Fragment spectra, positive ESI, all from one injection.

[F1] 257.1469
257.1484(54) C10H22N2NaO4+ precursor
250.9377(130)
234.9512(70)
232.9274(377)
204.9331(139)
176.9384(167)
158.9280(59)
140.0682(999) C5H11NNaO2+
84.9597(168)
Annotation?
The ion is C10H22N2NaO4+. Observed at 0.2 min.

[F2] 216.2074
216.2072(453) C11H26N3O+ precursor
199.1805(345) C11H23N2O+ (loss of NH3)
199.1075(285)
170.0301(188)
153.1024(180)
145.1336(134) C7H17N2O+ (loss of C4H9N)
130.0864(145)
128.1070(914) C7H14NO+ (loss of C4H12N2)
128.0707(194)
116.0707(319)
114.0663(220)
109.0761(163) C6H9N2+
84.0810(526) C5H10N+
84.0446(127) C4H6NO+
74.0604(165) C3H8NO+
72.0811(999) C4H10N+
70.0655(516) C4H8N+
58.0657(360) C3H8N+
What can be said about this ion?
Ion C11H26N3O+, likely [M+H]+ of C11H25N3O; structure open. Class: Carboximidic acids and derivatives. Observed at 0.3 min.

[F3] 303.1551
303.1545(999) C13H23N2O6+ precursor
213.1235(548) C10H17N2O3+ (loss of C3H6O3)
199.1076(125) C9H15N2O3+
184.0455(158)
147.1129(413) C6H15N2O2+
130.0864(276) C6H12NO2+
130.0499(98) C5H8NO3+
129.1023(110) C6H13N2O+
128.0706(114) C6H10NO2+
126.0550(103) C6H8NO2+
115.0868(110) C5H11N2O+
114.0663(149)
102.0550(98) C4H8NO2+
85.0286(98) C4H5O2+
84.0810(775) C5H10N+
73.0287(107) C3H5O2+
72.0811(150) C4H10N+
70.0655(186) C4H8N+
Annotation?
Tentative composition C13H23N2O6+. Another ion of the same compound would help confirm this. Observed at 0.3 min.

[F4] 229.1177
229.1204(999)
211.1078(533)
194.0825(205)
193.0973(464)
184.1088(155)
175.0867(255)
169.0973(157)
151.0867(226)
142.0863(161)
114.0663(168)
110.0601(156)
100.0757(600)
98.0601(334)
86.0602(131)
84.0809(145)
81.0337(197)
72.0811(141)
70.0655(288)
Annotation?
Unassigned. Observed at 0.4 min.

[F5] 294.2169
294.2170(241) C16H28N3O2+ precursor
277.1907(177) C16H25N2O2+ (loss of NH3)
276.1073(83)
223.1443(86) C12H19N2O2+ (loss of C4H9N)
207.1212(92)
206.1177(628) C12H16NO2+ (loss of C4H12N2)
186.0762(170)
168.0657(220)
144.0656(192)
139.0586(80)
138.0550(999) C7H8NO2+
126.0550(306) C6H8NO2+
107.0491(58) C7H7O+
98.0601(62) C5H8NO+
86.0966(54) C5H12N+
84.0809(128) C5H10N+
84.0445(89) C4H6NO+
72.0811(418) C4H10N+
Identity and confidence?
Ion C16H28N3O2+, likely [M+H]+ of C16H27N3O2; structure open. Observed at 0.4 min.
Structure candidates for C16H27N3O2 [M+H]+, most likely first: NCCCCNCCCNC(=O)CCc1ccc(O)cc1 (in silico), p=17%; NCCCNCCCCNC(=O)CCc1ccc(O)cc1 (in silico), p=5%; not listed, p=78%

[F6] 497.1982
276.1076(393) C11H18NO7+
204.0867(233) C8H14NO5+
196.0964(221) C10H14NO3+
186.0759(375) C8H12NO4+
181.0488(305) C9H9O4+
168.0657(413) C8H10NO3+
138.0551(999) C7H8NO2+
137.0461(345)
135.0440(208) C8H7O2+
132.1018(216) C6H14NO2+
128.0704(208) C6H10NO2+
126.0550(738) C6H8NO2+
110.0601(208) C6H8NO+
98.0602(213) C5H8NO+
86.0966(379) C5H12N+
84.0808(417) C5H10N+
84.0445(202) C4H6NO+
70.0656(410) C4H8N+
Identity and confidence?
The ion is C19H33N2O13+. Class: Organooxygen compounds. Observed at 0.5 min.

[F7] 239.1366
239.1399(174)
224.0907(68)
222.0751(46)
194.0813(83)
193.0972(79)
182.0812(112)
176.0705(89)
165.0548(94)
150.0550(164)
140.0342(204)
136.0757(196) C8H10NO+
103.0946(61)
102.0914(999) C5H12NO+
101.1074(88) C5H13N2+
84.0809(105) C5H10N+
72.0811(174) C4H10N+
58.0656(669) C3H8N+
Best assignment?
Ion C10H20N2NaO3+, likely [M+Na]+ of C10H20N2O3; structure open. Class: Carboxylic acids and derivatives. Another ion of the same compound would help confirm this. Observed at 0.5 min.

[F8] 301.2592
301.2590(999) C15H33N4O2+ precursor
284.2328(399) C15H30N3O2+ (loss of NH3)
256.0751(178)
255.1702(263)
230.1867(163) C11H24N3O2+ (loss of C4H9N)
213.1599(420) C11H21N2O2+ (loss of C4H12N2)
157.0972(153) C7H13N2O2+
130.0863(177) C6H12NO2+
128.1070(431) C7H14NO+
116.0706(288) C5H10NO2+
114.0662(206) C4H8N3O+
112.1120(168) C7H14N+
110.0714(158) C5H8N3+
86.0966(386) C5H12N+
84.0809(631) C5H10N+
75.0920(166) C3H11N2+
72.0811(770) C4H10N+
70.0655(470) C4H8N+
Identity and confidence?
Ion C15H33N4O2+, likely [M+H]+ of C15H32N4O2; structure open. Observed at 0.5 min.

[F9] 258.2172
258.2175(999) C13H28N3O2+ precursor
241.1902(56) C13H25N2O2+ (loss of NH3)
142.1229(82) C8H16NO+
138.0552(42) C7H8NO2+
130.0862(50) C6H12NO2+
129.1105(77)
129.1020(51) C6H13N2O+
128.1070(989) C7H14NO+
116.0706(42) C5H10NO2+
114.0915(114) C6H12NO+
100.0757(518) C5H10NO+
86.0966(170) C5H12N+
84.0809(195) C5H10N+
72.0811(103) C4H10N+
70.0655(116) C4H8N+
Annotation?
Tentative composition C13H28N3O2+. Observed at 0.6 min.

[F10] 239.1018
222.0761(379) C11H12NO4+ (loss of NH3)
221.1360(145)
221.0942(174)
204.0658(141) C11H10NO3+ (loss of H2O + NH3)
194.0809(999) C10H12NO3+ (loss of CH3NO)
193.1333(112)
192.0776(431)
178.0861(296) C10H12NO2+ (loss of CH3NO2)
166.0862(147) C9H12NO2+ (loss of C2H3NO2)
162.0910(143) C10H12NO+ (loss of CH3NO3)
155.1179(160) C8H15N2O+ (loss of C3O3)
152.0702(120) C8H10NO2+ (loss of C3H5NO2)
120.0807(114) C8H10N+
87.0442(183) C4H7O2+
86.0964(160) C5H12N+
84.0808(373) C5H10N+
72.0811(204) C4H10N+
70.0655(189) C4H8N+
Annotation?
The ion is C11H15N2O4+. Observed at 0.8 min.

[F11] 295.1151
295.1159(65) C11H15N6O4+ precursor
162.0412(516) C6H4N5O+
137.0662(55)
136.0619(999) C5H6N5+
134.0812(335) C5H12NO3+
116.0707(114) C5H10NO2+
86.0966(161) C5H12N+
84.0810(105) C5H10N+
74.0604(44) C3H8NO+
72.0811(45) C4H10N+
70.0655(52) C4H8N+
Which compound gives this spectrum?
Ion C11H15N6O4+, likely [M+H]+ of C11H14N6O4; structure open. Observed at 1.7 min.
Structure candidates for C11H14N6O4 [M+H]+, most likely first: COC(=O)C(NC(=O)Nc1ncnc2nc[nH]c12)C(C)O (in silico), p=21%; not listed, p=79%

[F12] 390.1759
211.0966(114) C11H15O4+
194.0894(78)
193.0860(549) C11H13O3+
162.0636(107)
161.0599(999) C10H9O2+
149.0235(199) C8H5O3+
133.0648(224) C9H9O+
105.0699(110) C8H9+
86.0966(86)
85.0286(59) C4H5O2+
84.0809(82)
72.0811(73)
70.0655(75)
What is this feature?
The ion is C17H28NO9+. Class: Organooxygen compounds. Observed at 1.7 min.

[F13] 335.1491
300.1303(102)
299.1270(434) C18H19O4+ (loss of 2 H2O)
193.0858(110) C11H13O3+
189.0906(61) C12H13O2+
176.0787(99)
175.0752(749) C11H11O2+
163.0753(206) C10H11O2+
151.0753(70) C9H11O2+
149.0597(289) C9H9O2+
137.0597(143) C8H9O2+
125.0596(51) C7H9O2+
124.0472(84)
123.0439(999) C7H7O2+
120.0807(44)
116.0705(44)
86.0964(44)
84.0808(59)
70.0655(47)
Annotation?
Ion C18H23O6+, likely [M+H]+ of C18H22O6; structure open. Observed at 2.0 min.

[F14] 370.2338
370.2338(999) C18H32N3O5+ precursor
326.2445(24) C17H32N3O3+ (loss of CO2)
325.2336(43)
324.2277(230) C17H30N3O3+ (loss of CH2O2)
156.0768(210) C6H10N3O2+
112.0869(50) C5H10N3+
111.0746(22)
110.0713(481) C5H8N3+
95.0604(73) C5H7N2+
86.0965(35) C5H12N+
84.0808(39) C5H10N+
83.0604(20) C4H7N2+
70.0655(36) C4H8N+
What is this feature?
Tentative composition C18H32N3O5+. Class: Carboxylic acids and derivatives. Observed at 2.1 min.

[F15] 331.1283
331.1288(462) C17H19N2O5+ precursor
312.2110(87)
270.1118(91) C16H16NO3+ (loss of CH3NO2)
269.0999(151)
268.0964(787) C16H14NO3+ (loss of CH5NO2)
240.1018(132) C15H14NO2+ (loss of C2H5NO3)
204.0653(127) C11H10NO3+
202.0498(170) C11H8NO3+
188.0704(89) C11H10NO2+
171.1493(148)
130.0861(253) C6H12NO2+
128.0706(152) C6H10NO2+
116.0706(108) C5H10NO2+
86.0965(305) C5H12N+
84.0809(999) C5H10N+
82.0651(80) C5H8N+
72.0810(449) C4H10N+
70.0654(210) C4H8N+
What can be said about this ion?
Formula C17H18N2O5 ([M+H]+), rings plus double bonds: 10. No structure assigned. Observed at 2.1 min.

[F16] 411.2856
411.2859(344) C22H39N2O5+ precursor
394.2785(175)
393.2744(797) C22H37N2O4+ (loss of H2O)
375.2652(555) C22H35N2O3+ (loss of 2 H2O)
175.0759(157) C11H11O2+
130.0864(172) C6H12NO2+
120.0810(177) C8H10N+
116.0705(524) C5H10NO2+
110.0714(225)
109.0650(156) C7H9O+
107.0853(223) C8H11+
95.0492(341) C6H7O+
93.0699(160) C7H9+
86.0965(683) C5H12N+
84.0809(623) C5H10N+
81.0700(172) C6H9+
72.0811(999) C4H10N+
70.0654(809) C4H8N+
What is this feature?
Tentative composition C22H39N2O5+. Observed at 2.3 min.

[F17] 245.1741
227.1641(197) C13H23O3+ (loss of H2O)
213.0756(102)
210.1571(125)
209.1535(650) C13H21O2+ (loss of 2 H2O)
191.1430(227) C13H19O+ (loss of 3 H2O)
164.1516(141)
163.1481(999) C12H19+ (loss of CH6O4)
153.0910(169)
141.0546(132)
139.0753(115)
135.1168(123) C10H15+
121.1011(324)
109.1011(122) C8H13+
107.0855(401) C8H11+
95.0855(127) C7H11+
93.0699(132) C7H9+
83.0856(145) C6H11+
81.0700(107) C6H9+
What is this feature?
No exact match. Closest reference: 3-hydroxylauric acid, CCCCCCCCCC(O)CC(=O)O ([M+H]+ 217.1798), shifted by +27.9949 (+CO). That gives C13H24O4 ([M+H]+). The link is tentative. Observed at 2.4 min.

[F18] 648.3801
287.1487(41) C14H23O6+
177.1122(122) C8H17O4+
173.0805(73) C8H13O4+
155.0703(175) C8H11O3+
137.0596(41) C8H9O2+
133.0859(580)
131.0701(41) C6H11O3+
129.0546(49) C6H9O3+
125.0597(88) C7H9O2+
111.0440(150) C6H7O2+
99.0440(294) C5H7O2+
89.0597(999) C4H9O2+
87.0441(347) C4H7O2+
83.0492(68) C5H7O+
73.0286(58) C3H5O2+
70.0654(65)
69.0339(118) C4H5O+
Identity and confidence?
Ion C28H58NO15+, likely [M+NH4]+ of C28H54O15; structure open. Observed at 2.5 min.
Structure candidates for C28H54O15 [M+NH4]+, most likely first: OCCOCCOCCOCCOCCOCCOC1COC2C(OCCOCCOCCOCCOCCO)COC12 (in silico), p=14%; not listed, p=86%

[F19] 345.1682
327.0959(96)
291.1950(134)
273.1892(88)
163.0755(458) C10H11O2+
151.0755(72) C9H11O2+
138.0632(92)
137.0598(999) C8H9O2+
135.0807(117) C9H11O+
133.0649(234) C9H9O+
131.0492(105) C9H7O+
123.0807(73) C8H11O+
121.1014(76)
121.0648(89) C8H9O+
107.0857(97) C8H11+
95.0855(95) C7H11+
93.0699(88) C7H9+
84.0810(89)
81.0701(100) C6H9+
Identity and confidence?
The ion is C20H25O5+. Observed at 2.9 min.
Structure candidates for C20H26O6 [M+H-H2O]+, most likely first: Secoisolariciresinol, COc1cc(CC(CO)C(CO)Cc2ccc(O)c(OC)c2)ccc1O, p=20%; not listed, p=80%

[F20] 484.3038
484.3018(999) C24H42N3O7+ precursor
466.2885(31) C24H40N3O6+ (loss of H2O)
439.2993(40)
438.2963(116) C23H40N3O5+ (loss of CH2O2)
193.1221(34) C12H17O2+
157.1222(29) C9H17O2+
156.0769(485) C6H10N3O2+
140.0684(68)
133.0861(52)
112.0871(54) C5H10N3+
110.0714(577) C5H8N3+
107.0855(32) C8H11+
95.0856(30) C7H11+
95.0605(45) C5H7N2+
89.0598(124)
84.0810(38) C5H10N+
81.0702(40) C6H9+
69.0702(29) C5H9+
Identity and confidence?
Ion C24H42N3O7+, likely [M+H]+ of C24H41N3O7; structure open. Class: Carboxylic acids and derivatives. Observed at 3.0 min.
Structure candidates for C24H41N3O7 [M+H]+, most likely first: CC(CCCCCCCCCC(=O)NC(Cc1cnc[nH]1)C(=O)O)OC1OC(C)C(O)CC1O (in silico), p=11%; not listed, p=89%

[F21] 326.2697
308.2579(215) C19H34NO2+ (loss of H2O)
291.1947(75)
202.0839(325)
161.1076(67)
145.0844(175)
144.0809(999) C10H10N+
123.0442(107) C7H7O2+
121.1012(74)
109.1014(68) C8H13+
107.0856(78) C8H11+
97.1013(80) C7H13+
95.0857(118) C7H11+
93.0699(90) C7H9+
83.0857(76) C6H11+
82.0654(133) C5H8N+
81.0701(139) C6H9+
69.0702(87) C5H9+
67.0546(62) C5H7+
Which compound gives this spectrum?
The ion is C19H36NO3+. Observed at 3.3 min.

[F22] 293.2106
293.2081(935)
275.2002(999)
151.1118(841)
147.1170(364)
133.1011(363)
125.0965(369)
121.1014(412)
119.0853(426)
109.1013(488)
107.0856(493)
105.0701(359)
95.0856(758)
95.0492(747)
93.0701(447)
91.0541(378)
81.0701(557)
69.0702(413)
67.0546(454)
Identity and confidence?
Unknown. Observed at 3.3 min.

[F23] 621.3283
590.3095(123)
589.3036(345) C33H41N4O6+ (loss of CH4O)
466.2312(81) C26H32N3O5+
465.2238(472) C26H31N3O5+•
464.2187(533) C26H30N3O5+
447.2144(68)
421.2361(107) C27H33O4+
406.2119(92) C24H28N3O3+
405.2038(74)
392.1972(107) C23H26N3O3+
374.1793(233)
373.1761(999) C20H25N2O5+
348.2076(161) C22H26N3O+
346.1922(116) C22H24N3O+
299.1382(101) C17H19N2O3+
86.0966(177) C5H12N+
72.0811(68) C4H10N+
70.0655(82) C4H8N+
Annotation?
Ion C34H45N4O7+, likely [M+H]+ of C34H44N4O7; structure open. Class: Tetrapyrroles and derivatives. Observed at 3.4 min.
Structure candidates for C34H44N4O7 [M+H]+, most likely first: CCC1=C(C)C(Cc2[nH]c(C=C3N=C(C=C4NC(=O)C(C)C4C(C)OC)C(C)=C3CCC(=O)O)c(CCC(=O)O)c2C)NC1=O (in silico), p=11%; not listed, p=89%

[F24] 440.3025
387.2536(489) C24H35O4+ (loss of 2 H2O + NH3)
370.2462(290)
369.2424(999) C24H33O3+ (loss of H9NO3)
351.2323(988) C24H31O2+ (loss of H11NO4)
333.2204(308)
177.0546(719) C10H9O3+
173.1322(279) C13H17+
159.1170(292) C12H15+
147.1169(302) C11H15+
145.1012(278) C11H13+
145.0282(249) C9H5O2+
121.1011(291)
121.0648(329) C8H9O+
119.0857(300) C9H11+
107.0855(334) C8H11+
95.0856(394) C7H11+
93.0700(300) C7H9+
81.0700(364) C6H9+
Best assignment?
The ion is C24H42NO6+. Class: Steroids and steroid derivatives. Observed at 3.6 min.

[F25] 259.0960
259.0961(89) C15H15O4+ precursor
213.0908(58) C14H13O2+ (loss of CH2O2)
165.0546(204) C9H9O3+ (loss of C6H6O)
150.0630(101)
149.0597(999) C9H9O2+
137.0596(113) C8H9O2+
122.0680(45)
121.0647(511) C8H9O+
119.0491(40) C8H7O+
Annotation?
The ion is C15H15O4+. Class: Stilbenes. Observed at 3.8 min.

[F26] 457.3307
457.3295(869) C29H45O4+ precursor
189.1275(194)
187.1482(182) C14H19+
175.1483(228) C13H19+
173.1324(233) C13H17+
161.1326(208) C12H17+
159.1169(250) C12H15+
149.0962(999) C10H13O+
147.1168(239) C11H15+
145.1011(230) C11H13+
133.1011(215)
121.1012(240)
119.0855(225) C9H11+
109.1013(212) C8H13+
107.0855(276) C8H11+
95.0855(331) C7H11+
93.0699(192) C7H9+
81.0701(223) C6H9+
What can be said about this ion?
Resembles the [M+H]+ spectrum of a known compound (CC1(C(=O)O)CCC2(C)CCC3(C)C(=C2C1)CC(=O)C1C2(C)CCC(=O)C(C)(C)C2CCC13C, m/z 469.3312); the precursor differs by -C. So [M+H]+ of C29H44O4. The link is tentative. Observed at 3.8 min.

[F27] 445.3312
445.3305(307) C28H45O4+ precursor
428.3240(251)
427.3205(707)
427.2466(327)
369.2787(518)
199.1480(389) C15H19+
173.1324(449) C13H17+
161.1325(430) C12H17+
159.1169(617) C12H15+
147.1168(251) C11H15+
145.1012(251) C11H13+
133.1012(245)
121.1012(336)
119.0855(341) C9H11+
107.0855(279) C8H11+
97.0648(999) C6H9O+
95.0855(309) C7H11+
81.0701(242) C6H9+
Best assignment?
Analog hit: Alisol B 23-acetate | CC(=O)OC(CC(C)C1=C2CC(O)C3C4(C)CCC(=O)C(C)(C)C4CCC3(C)C2(C)CC1)C1OC1(C)C | [M+H]+ | delta -70.0419 | -C4H6O. That gives C28H44O4 ([M+H]+). The scaffold is a hypothesis. Observed at 4.2 min.

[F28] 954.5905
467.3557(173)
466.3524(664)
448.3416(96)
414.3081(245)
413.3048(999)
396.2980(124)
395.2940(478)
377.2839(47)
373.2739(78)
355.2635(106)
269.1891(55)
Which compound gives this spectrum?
No annotation. Observed at 4.3 min.

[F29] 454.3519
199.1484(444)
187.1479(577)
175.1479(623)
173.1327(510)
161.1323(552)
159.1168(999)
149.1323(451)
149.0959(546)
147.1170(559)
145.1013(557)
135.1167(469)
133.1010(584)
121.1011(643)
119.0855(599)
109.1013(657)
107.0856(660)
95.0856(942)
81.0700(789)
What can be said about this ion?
Unknown. Observed at 4.3 min.

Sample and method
Source: Mus musculus
Acquired on: Q Exactive
Study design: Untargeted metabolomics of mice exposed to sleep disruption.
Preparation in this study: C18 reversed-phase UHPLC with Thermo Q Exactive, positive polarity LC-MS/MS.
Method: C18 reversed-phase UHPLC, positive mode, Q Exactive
Treatment: sleep disruption (group not specified)
Strain: C57BL/6N
Data set: ONR MouseStudy
